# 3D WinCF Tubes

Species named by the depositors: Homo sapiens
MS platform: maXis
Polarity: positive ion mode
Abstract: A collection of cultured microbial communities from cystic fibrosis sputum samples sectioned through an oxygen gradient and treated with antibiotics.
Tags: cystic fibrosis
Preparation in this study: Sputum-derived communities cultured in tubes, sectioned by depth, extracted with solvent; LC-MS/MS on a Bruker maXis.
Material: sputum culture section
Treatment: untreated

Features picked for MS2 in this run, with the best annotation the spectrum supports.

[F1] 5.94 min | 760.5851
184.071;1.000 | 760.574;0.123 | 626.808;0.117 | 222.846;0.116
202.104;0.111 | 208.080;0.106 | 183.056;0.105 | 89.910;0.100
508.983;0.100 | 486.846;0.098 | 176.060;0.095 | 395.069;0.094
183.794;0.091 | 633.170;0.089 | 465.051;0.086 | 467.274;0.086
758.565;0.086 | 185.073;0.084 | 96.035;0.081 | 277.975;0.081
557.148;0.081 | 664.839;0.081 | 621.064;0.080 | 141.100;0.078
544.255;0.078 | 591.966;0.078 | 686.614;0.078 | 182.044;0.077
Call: Level 3: PC 34:1 | C42H82NO8P | [M+H]+.
Peak assignments: 182.044 C8H8NO4+; 467.274 C22H44O8P+; 760.574 precursor

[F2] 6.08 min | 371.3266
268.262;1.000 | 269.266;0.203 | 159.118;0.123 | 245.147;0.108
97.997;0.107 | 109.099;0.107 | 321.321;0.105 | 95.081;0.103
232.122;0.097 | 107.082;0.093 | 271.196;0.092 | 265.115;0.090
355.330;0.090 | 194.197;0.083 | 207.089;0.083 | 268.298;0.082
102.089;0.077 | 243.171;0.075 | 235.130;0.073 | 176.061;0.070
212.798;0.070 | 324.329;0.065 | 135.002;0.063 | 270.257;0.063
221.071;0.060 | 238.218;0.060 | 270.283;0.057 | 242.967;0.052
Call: The ion is C21H43N2O3+.
Peak assignments: 107.082 C3H11N2O2+; 243.171 C12H23N2O3+; 268.262 C17H34NO+; 268.298 C18H38N+

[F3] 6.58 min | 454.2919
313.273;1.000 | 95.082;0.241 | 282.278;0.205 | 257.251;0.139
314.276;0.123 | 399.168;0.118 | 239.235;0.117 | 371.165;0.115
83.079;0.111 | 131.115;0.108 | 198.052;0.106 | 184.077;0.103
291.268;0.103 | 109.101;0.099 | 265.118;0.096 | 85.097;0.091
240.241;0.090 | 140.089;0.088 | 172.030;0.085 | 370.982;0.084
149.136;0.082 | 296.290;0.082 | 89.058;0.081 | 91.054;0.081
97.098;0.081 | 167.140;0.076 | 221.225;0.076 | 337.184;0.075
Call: The ion is C21H45NO7P+.
Peak assignments: 91.054 C7H7+; 109.101 C8H13+; 198.052 C5H13NO5P+; 221.225 C16H29+; 239.235 C16H31O+; 265.118 C11H22O5P+; 282.278 C18H36NO+; 291.268 C20H35O+; 313.273 C19H37O3+

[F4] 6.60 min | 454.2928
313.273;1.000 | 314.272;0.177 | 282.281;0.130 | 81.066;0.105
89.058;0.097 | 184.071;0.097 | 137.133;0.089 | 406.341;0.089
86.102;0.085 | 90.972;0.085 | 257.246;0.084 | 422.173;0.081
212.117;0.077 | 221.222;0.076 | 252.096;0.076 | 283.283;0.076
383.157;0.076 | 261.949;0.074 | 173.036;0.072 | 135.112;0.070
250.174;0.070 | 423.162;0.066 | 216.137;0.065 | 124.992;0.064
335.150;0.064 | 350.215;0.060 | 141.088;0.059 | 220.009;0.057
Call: The ion is C21H45NO7P+.
Peak assignments: 137.133 C10H17+; 173.036 C7H10O3P+; 216.137 C14H18NO+; 257.246 C16H33O2+; 313.273 C19H37O3+

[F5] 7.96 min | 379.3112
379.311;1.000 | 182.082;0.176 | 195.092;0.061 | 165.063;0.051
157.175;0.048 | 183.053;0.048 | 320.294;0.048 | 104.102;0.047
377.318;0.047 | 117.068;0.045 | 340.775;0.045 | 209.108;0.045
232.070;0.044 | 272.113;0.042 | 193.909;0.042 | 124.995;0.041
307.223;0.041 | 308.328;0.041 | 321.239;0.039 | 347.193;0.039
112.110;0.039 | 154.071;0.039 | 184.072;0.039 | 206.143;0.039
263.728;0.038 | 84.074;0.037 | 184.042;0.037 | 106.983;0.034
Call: Not annotated.

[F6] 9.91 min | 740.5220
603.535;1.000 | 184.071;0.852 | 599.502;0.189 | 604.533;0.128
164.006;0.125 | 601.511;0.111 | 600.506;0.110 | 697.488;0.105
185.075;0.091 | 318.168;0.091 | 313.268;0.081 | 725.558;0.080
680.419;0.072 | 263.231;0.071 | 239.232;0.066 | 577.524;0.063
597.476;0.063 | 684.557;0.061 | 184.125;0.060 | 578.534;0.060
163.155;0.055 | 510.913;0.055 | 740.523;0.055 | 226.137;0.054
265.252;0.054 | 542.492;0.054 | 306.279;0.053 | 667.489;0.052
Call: The ion is C41H75NO8P+. Class: Glycerophospholipids.
Peak assignments: 265.252 C18H33O+; 306.279 C20H36NO+; 542.492 C36H64NO2+; 599.502 C39H67O4+; 600.506 C35H71NO4P+; 603.535 C39H71O4+; 740.523 precursor

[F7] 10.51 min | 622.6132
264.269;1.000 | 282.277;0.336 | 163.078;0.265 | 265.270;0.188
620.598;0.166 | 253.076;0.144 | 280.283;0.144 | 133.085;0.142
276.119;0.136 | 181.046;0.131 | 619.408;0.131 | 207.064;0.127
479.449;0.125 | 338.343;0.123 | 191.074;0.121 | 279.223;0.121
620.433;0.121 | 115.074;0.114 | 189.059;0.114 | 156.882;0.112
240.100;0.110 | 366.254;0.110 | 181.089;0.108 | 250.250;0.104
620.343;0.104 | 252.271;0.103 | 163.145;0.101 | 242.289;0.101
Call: ceramide; Cer 18:1;O2/22:0; C40H79NO3; [M+H]+. Double-bond positions are not determined.
Peak assignments: 115.074 C6H11O2+; 250.250 C17H32N+; 264.269 C18H34N+; 282.277 C18H36NO+; 338.343 C22H44NO+

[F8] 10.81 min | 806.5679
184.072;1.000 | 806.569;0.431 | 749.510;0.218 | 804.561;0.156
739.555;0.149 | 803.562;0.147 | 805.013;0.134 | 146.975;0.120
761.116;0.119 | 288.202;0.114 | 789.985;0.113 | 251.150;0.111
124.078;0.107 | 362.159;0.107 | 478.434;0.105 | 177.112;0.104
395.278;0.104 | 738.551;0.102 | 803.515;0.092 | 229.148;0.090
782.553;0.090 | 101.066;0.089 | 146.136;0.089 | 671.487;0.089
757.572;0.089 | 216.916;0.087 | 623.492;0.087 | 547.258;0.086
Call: Level 3: PC 38:6 | C46H80NO8P | [M+H]+. Only the total of carbons and double bonds is known.
Peak assignments: 395.278 C23H39O5+; 478.434 C27H61NO3P+; 739.555 C43H80O7P+ (loss of C3HNO); 749.510 C43H74O8P+ (loss of C3H7N); 806.569 precursor
